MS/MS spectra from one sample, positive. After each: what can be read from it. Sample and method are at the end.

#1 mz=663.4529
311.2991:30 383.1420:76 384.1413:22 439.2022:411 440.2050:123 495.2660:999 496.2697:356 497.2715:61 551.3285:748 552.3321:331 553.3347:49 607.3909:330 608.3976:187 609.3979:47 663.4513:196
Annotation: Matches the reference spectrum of Tris(2,4-di-tert-butylphenyl)phosphate. Formula C42H63O4P, ion [M+H]+, structure CC(C)(C)c1ccc(OP(=O)(Oc2ccc(C(C)(C)C)cc2C(C)(C)C)Oc2ccc(C(C)(C)C)cc2C(C)(C)C)c(C(C)(C)C)c1. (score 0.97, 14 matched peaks). Observed at 708 s.
Fragment ions: 383.1420 C22H24O4P+; 495.2660 C30H40O4P+; 551.3285 C34H48O4P+; 663.4513 C42H64O4P+ (precursor)

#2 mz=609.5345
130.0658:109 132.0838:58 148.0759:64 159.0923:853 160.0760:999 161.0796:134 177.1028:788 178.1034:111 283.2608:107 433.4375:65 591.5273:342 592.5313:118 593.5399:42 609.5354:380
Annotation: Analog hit: FA 26:1 amide of serotonin | [M+H]+ | delta +56.0626 | +C4H8. That gives C40H68N2O2 ([M+H]+). Most simply C4H8 more (longer chain), position undetermined. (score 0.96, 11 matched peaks). Observed at 756 s.
Fragment ions: 130.0658 C9H8N+; 148.0759 C9H10NO+; 159.0923 C10H11N2+; 160.0760 C10H10NO+; 177.1028 C10H13N2O+; 591.5273 C40H67N2O+; 609.5354 C40H69N2O2+ (precursor)

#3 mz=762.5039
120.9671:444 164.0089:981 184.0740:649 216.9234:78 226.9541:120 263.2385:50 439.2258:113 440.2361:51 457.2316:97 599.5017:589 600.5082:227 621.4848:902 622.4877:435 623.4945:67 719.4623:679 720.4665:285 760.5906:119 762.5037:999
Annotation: Ion formula C41H74NNaO8P+; adduct and structure open. Class: Glycerophospholipids. Observed at 791 s.
Fragment ions: 164.0089 C2H8NNaO4P+; 263.2385 C18H31O+; 599.5017 C37H68NaO4+; 719.4623 C39H69NaO8P+; 762.5037 C41H74NNaO8P+ (precursor)

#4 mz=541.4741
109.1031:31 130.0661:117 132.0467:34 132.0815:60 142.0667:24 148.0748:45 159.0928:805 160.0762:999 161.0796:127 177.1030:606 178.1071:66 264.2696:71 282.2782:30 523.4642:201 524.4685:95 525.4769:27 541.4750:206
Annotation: Level 2: C35H60N2O2 | [M+H]+ | CCCCCCCCCCCCCCCCCCCCCCCCC(=O)NCCc1c[nH]c2ccc(O)cc12 Chain, branch and double-bond positions are not determined. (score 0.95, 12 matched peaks). Observed at 683 s.
Fragment ions: 130.0661 C9H8N+; 132.0815 C9H10N+; 142.0667 C10H8N+; 159.0928 C10H11N2+; 160.0762 C10H10NO+; 177.1030 C10H13N2O+; 523.4642 C35H59N2O+; 541.4750 C35H61N2O2+ (precursor)

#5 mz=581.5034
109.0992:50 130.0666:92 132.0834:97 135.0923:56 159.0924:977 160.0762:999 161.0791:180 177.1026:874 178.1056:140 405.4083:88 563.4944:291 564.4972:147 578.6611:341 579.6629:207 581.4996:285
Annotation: Ion C38H65N2O2+, likely [M+H]+ of C38H64N2O2; structure open. Class: Indoles and derivatives. Observed at 705 s.
Fragment ions: 130.0666 C9H8N+; 135.0923 C8H11N2+; 159.0924 C10H11N2+; 160.0762 C10H10NO+; 177.1026 C10H13N2O+; 563.4944 C38H63N2O+

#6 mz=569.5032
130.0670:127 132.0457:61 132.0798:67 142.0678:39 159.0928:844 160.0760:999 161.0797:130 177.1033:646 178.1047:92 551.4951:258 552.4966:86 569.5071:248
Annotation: Level 3: related to the [M+H]+ ion of a known compound, CCCCCCCCCCCCCCCCCCCCCCCCCCCC(=O)NCCc1c[nH]c2ccc(O)cc12, with -CH2 (-14.0157 Da). Formula C37H64N2O2, [M+H]+. Reads as one CH2 fewer (demethylated form or lower homolog). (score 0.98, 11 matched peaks). Observed at 725 s.
Fragment ions: 132.0457 C8H6NO+; 159.0928 C10H11N2+; 160.0760 C10H10NO+; 177.1033 C10H13N2O+; 551.4951 C37H63N2O+; 569.5071 C37H65N2O2+ (precursor)

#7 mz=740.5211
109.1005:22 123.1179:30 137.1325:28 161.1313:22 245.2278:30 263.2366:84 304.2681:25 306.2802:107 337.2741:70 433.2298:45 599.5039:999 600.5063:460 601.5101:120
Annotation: [M+H]+ of PE 36:4, C41H74NO8P (rule-based lipid annotation). Observed at 787 s.
Fragment ions: 306.2802 C20H36NO+; 337.2741 C21H37O3+; 599.5039 C39H67O4+

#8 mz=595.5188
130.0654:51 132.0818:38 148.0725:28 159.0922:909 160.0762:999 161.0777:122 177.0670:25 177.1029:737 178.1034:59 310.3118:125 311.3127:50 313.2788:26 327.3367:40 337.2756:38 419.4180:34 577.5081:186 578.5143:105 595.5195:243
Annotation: Ion C39H67N2O2+, likely [M+H]+ of C39H66N2O2; structure open. Observed at 724 s.
Fragment ions: 130.0654 C9H8N+; 159.0922 C10H11N2+; 160.0762 C10H10NO+; 177.1029 C10H13N2O+; 310.3118 C20H40NO+; 595.5195 C39H67N2O2+ (precursor)

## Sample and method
Source given for the study: food metagenome
MS platform: maXis
Sample: setting: solid material, frozen; material: Nutrition_bar_or_meal_replacement_bar_NFS; extract: ethanol-water (19:1); method: C18 reverse phase UHPLC, ESI positive, Bruker maXis impact HD; food category: food_source_complex
Title: GFOP - Food - Beverage - Data set 1
Tags: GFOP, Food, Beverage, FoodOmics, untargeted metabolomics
